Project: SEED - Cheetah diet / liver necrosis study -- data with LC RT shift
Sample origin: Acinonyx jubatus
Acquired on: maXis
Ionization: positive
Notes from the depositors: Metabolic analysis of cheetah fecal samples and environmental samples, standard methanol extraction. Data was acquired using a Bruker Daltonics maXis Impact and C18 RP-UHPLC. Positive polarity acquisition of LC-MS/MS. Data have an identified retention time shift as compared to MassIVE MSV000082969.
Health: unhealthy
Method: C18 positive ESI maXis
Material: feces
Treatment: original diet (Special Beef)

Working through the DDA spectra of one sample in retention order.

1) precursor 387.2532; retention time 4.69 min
minor | 133.1021 [C10H13+] / 159.1162 / 171.1170 [C13H15+] / 173.1327 [C13H17+] / 175.1109 / 183.1161 / 211.1464 / 223.1493 [C17H19+] / 250.1714 [C19H22+•] / 333.2216 [C24H29O+ (3 H2O lost)] / 369.2403 / 371.2572
major | 157.1009 [C12H13+] / 168.0888 / 197.1328 [C15H17+] / 351.2314 [C24H31O2+ (2 H2O lost)] / 353.2480
dominant | 167.0854 [C13H11+]
Interpretation: Ion formula C24H35O4+; adduct and structure open. Likely class: Steroids and steroid derivatives. Confidence 1.00.

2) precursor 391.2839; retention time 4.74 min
minor | 105.0704 [C8H9+] / 107.0854 [C8H11+] / 109.1011 [C8H13+] / 119.0856 [C9H11+] / 143.0865 / 159.1150 / 199.1485 [C15H19+] / 207.1381 [C13H19O2+] / 213.1632 / 319.2415 [C24H31+ (H8O4 lost)] / 356.2692
major | 133.1008 [C10H13+] / 145.1018 [C11H13+] / 147.1170 [C11H15+] / 161.1331 [C12H17+] / 173.1332 [C13H17+] / 337.2521 [C24H33O+ (3 H2O lost)]
dominant | 355.2623 [C24H35O2+ (2 H2O lost)]
Interpretation: Level 2: cholic acid | C24H40O5 | [M+H-H2O]+ | CC(CCC(=O)O)C1CCC2C3C(O)CC4CC(O)CCC4(C)C3CC(O)C12C The isomer Muricholic acid (CC(CCC(=O)O)C1CCC2C3C(O)C(O)C4CC(O)CCC4(C)C3CCC12C) fits about as well. Class: Steroids and steroid derivatives.

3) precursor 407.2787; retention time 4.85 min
minor | 145.1014 [C11H13+] / 147.1171 [C11H15+] / 157.1015 [C12H13+] / 159.1176 [C12H15+] / 161.1333 [C12H17+] / 199.1477 [C15H19+] / 211.1473 / 225.1642 / 308.2450 / 354.2510 / 371.2578 [C24H35O3+ (2 H2O lost)]
major | 197.1323 [C15H17+] / 213.1640 [C16H21+] / 243.1380 / 325.2520 [C23H33O+ (CH6O4 lost)] / 335.2371 [C24H31O+ (H8O4 lost)]
dominant | 307.2414 [C23H31+] / 353.2472 [C24H33O2+ (3 H2O lost)]
Interpretation: Neutral formula C24H38O5 ([M+H]+); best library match 3-alpha-7-beta-12-keto, SMILES CC(CCC(=O)O)C1CCC2C3C(O)CC4CC(O)CCC4(C)C3CC(=O)C12C. Class: Steroids and steroid derivatives.

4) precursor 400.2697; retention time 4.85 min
trace | 91.0567
minor | 95.0860 [C7H11+] / 97.0644 [C6H9O+] / 121.1022 [C9H13+] / 133.1022 [C10H13+] / 137.0968 [C9H13O+] / 143.0852 [C11H11+] / 144.1016 [C7H14NO2+] / 147.1176 [C11H15+] / 161.1324 [C12H17+] / 175.1476 [C13H19+] / 185.1315 / 203.1434 [C14H19O+] / 221.1532 [C14H21O2+] / 271.0613
major | 85.0299 / 177.1286 [C12H17O+]
dominant | 400.2697 [precursor]
Interpretation: CAR 14:2;O2, C21H37NO6, [M+H]+; acylcarnitine by its class-specific fragments. Only the carbons, unsaturation and extra oxygens of the chain are known.

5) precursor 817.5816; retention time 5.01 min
trace | 319.2419 / 337.2528 [C24H33O+] / 357.2701 / 391.2842
minor | 356.2665 / 374.2768
major | 373.2736 [C24H37O3+]
dominant | 355.2634 [C24H35O2+]
Interpretation: Ion formula C48H81O10+; adduct and structure open. Likely class: Steroids and steroid derivatives. Confidence 1.00.
Structure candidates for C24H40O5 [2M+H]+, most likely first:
0.30 cholic acid, CC(CCC(=O)O)C1CCC2C3C(O)CC4CC(O)CCC4(C)C3CC(O)C12C
0.70 not listed
